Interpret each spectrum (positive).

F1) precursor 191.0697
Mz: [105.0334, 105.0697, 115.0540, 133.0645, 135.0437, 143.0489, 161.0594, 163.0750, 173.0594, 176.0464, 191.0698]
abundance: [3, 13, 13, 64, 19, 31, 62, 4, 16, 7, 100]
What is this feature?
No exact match. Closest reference: Sinapyl alcohol, COc1cc(C=CCO)cc(OC)c1O ([M+H-H2O]+ 193.0859), shifted by -2.0157 (-H2). Ion formula C11H11O3+. The link is tentative. Observed at 6.4 min.
Fragment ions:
191.0698 C11H11O3+ (precursor)
176.0464 C10H8O3+•
163.0750 C10H11O2+ (CO lost)
161.0594 C10H9O2+ (CH2O lost)
143.0489 C10H7O+ (CH4O2 lost)
135.0437 C8H7O2+ (C3H4O lost)
133.0645 C9H9O+ (C2H2O2 lost)
115.0540 C9H7+ (C2H4O3 lost)
105.0697 C8H9+ (C3H2O3 lost)

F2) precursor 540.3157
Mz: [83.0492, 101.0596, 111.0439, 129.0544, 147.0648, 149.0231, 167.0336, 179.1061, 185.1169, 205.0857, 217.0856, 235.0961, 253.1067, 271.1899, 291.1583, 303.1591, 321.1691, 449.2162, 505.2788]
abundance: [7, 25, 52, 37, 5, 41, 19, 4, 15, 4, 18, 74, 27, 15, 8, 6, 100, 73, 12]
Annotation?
Tentative composition C28H46NO9+. Observed at 6.6 min.
Fragment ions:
505.2788 C28H41O8+ (H2O + NH3 lost)
321.1691 C18H25O5+
303.1591 C18H23O4+
291.1583 C17H23O4+
271.1899 C15H27O4+
253.1067 C13H17O5+
235.0961 C13H15O4+
217.0856 C13H13O3+
205.0857 C12H13O3+
185.1169 C10H17O3+
167.0336 C8H7O4+
149.0231 C8H5O3+
147.0648 C6H11O4+
129.0544 C6H9O3+
111.0439 C6H7O2+
101.0596 C5H9O2+
83.0492 C5H7O+

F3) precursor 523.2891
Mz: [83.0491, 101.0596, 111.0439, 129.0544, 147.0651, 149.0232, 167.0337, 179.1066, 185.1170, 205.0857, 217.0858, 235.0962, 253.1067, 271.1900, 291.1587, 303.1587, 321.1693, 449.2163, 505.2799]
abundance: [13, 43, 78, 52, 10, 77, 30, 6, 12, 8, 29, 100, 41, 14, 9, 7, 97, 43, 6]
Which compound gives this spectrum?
Tentative composition C28H43O9+. Observed at 6.6 min.
Fragment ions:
505.2799 C28H41O8+ (H2O lost)
449.2163 C24H33O8+ (C4H10O lost)
321.1693 C18H25O5+
303.1587 C18H23O4+
291.1587 C17H23O4+
271.1900 C15H27O4+
253.1067 C13H17O5+
235.0962 C13H15O4+
217.0858 C13H13O3+
205.0857 C12H13O3+
185.1170 C10H17O3+
179.1066 C11H15O2+
167.0337 C8H7O4+
149.0232 C8H5O3+
147.0651 C6H11O4+
129.0544 C6H9O3+
111.0439 C6H7O2+
101.0596 C5H9O2+
83.0491 C5H7O+

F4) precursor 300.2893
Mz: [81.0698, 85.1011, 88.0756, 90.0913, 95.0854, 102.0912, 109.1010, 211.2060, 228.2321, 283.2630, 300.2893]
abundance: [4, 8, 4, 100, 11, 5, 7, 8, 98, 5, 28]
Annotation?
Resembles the [M+H]+ spectrum of a known compound (CCCCCCCCCCCCCCCCC(=O)OCC(C)(C)N, m/z 342.3367); the precursor differs by -C3H6. Likely C18H37NO2, observed as [M+H]+. Most simply C3H6 fewer (shorter chain), position undetermined. The scaffold is a hypothesis. Observed at 6.8 min.
Fragment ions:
300.2893 C18H38NO2+ (precursor)
283.2630 C18H35O2+ (NH3 lost)
228.2321 C14H30NO+ (C4H8O lost)
211.2060 C14H27O+ (C4H11NO lost)
109.1010 C8H13+ (C10H25NO2 lost)
102.0912 C5H12NO+ (C13H26O lost)
95.0854 C7H11+
90.0913 C4H12NO+
88.0756 C4H10NO+
85.1011 C6H13+
81.0698 C6H9+

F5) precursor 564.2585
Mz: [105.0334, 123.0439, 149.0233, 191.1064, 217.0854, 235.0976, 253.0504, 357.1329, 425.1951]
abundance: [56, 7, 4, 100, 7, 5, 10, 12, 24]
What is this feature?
C32H38NO8+; most likely C32H34O8 as [M+NH4]+. No structure assigned. Observed at 7.4 min.
Fragment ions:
425.1951 C25H29O6+ (C7H9NO2 lost)
357.1329 C20H21O6+
217.0854 C13H13O3+
191.1064 C12H15O2+
149.0233 C8H5O3+
123.0439 C7H7O2+
105.0334 C7H5O+

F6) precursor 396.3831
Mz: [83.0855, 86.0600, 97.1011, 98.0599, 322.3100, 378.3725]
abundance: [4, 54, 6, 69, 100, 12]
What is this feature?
C25H50NO2+; most likely C25H49NO2 as [M+H]+. No structure assigned. Observed at 8.2 min.
Fragment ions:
378.3725 C25H48NO+ (H2O lost)
322.3100 C21H40NO+ (C4H10O lost)
98.0599 C5H8NO+
97.1011 C7H13+
86.0600 C4H8NO+
83.0855 C6H11+

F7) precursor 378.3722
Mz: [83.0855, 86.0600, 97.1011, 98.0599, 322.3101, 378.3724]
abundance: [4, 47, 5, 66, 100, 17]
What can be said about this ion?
The ion is C25H48NO+. This ion alone may not settle the call. Observed at 8.2 min.
Fragment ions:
378.3724 C25H48NO+ (precursor)
322.3101 C21H40NO+ (C4H8 lost)
98.0599 C5H8NO+
97.1011 C7H13+
86.0600 C4H8NO+

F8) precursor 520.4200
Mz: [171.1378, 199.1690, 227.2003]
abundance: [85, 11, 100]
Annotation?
The ion is C28H58NO7+. Observed at 8.3 min.
Fragment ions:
227.2003 C14H27O2+
199.1690 C12H23O2+
171.1378 C10H19O2+

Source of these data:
Species named by the depositors: Homo sapiens
Acquired on: Q Exactive
Extract: ethanol
Setting: house
Material: surface swab
Project: Homechem LCMS data
Repository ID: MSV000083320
